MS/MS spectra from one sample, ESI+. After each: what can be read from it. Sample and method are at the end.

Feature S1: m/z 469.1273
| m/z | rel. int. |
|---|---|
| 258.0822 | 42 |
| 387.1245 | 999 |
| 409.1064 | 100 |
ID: No annotation. RT 18.9 min.

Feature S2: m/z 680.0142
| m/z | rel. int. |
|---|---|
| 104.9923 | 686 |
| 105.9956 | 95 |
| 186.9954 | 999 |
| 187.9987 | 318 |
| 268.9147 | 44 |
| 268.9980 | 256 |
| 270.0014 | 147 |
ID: Not annotated. RT 18.8 min.

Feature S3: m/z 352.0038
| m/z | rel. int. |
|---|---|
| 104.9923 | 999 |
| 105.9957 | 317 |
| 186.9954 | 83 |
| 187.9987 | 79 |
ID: Unknown. RT 18.9 min.

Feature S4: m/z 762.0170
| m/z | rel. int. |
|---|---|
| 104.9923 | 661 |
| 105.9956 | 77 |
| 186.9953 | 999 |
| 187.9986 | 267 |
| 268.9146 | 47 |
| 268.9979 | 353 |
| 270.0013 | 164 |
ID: No confident match or formula. RT 18.8 min.

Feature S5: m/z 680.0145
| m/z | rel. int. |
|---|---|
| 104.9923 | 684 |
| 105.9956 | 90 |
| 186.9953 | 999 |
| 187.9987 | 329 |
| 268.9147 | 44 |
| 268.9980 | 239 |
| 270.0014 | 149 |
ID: No confident match or formula. RT 18.9 min.

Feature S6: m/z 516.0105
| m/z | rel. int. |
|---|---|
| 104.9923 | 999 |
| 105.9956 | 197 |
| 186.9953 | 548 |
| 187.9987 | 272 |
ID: No annotation. RT 18.9 min.

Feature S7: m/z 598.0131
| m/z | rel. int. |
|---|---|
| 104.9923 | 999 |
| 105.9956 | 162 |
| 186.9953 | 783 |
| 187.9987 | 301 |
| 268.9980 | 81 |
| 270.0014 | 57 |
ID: No confident match or formula. RT 18.9 min.

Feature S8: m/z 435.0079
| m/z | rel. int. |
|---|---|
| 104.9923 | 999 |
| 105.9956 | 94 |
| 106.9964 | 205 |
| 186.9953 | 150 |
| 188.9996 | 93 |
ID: Unknown. RT 18.9 min.

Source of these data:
Organism: Mus musculus
Mass spectrometer: Thermo Exactive Plus Orbitrap
Method: HILIC, positive mode
Material: bone marrow-derived macrophages
Time: 9 h
Treatment: LPS
Genotype: wild type
Run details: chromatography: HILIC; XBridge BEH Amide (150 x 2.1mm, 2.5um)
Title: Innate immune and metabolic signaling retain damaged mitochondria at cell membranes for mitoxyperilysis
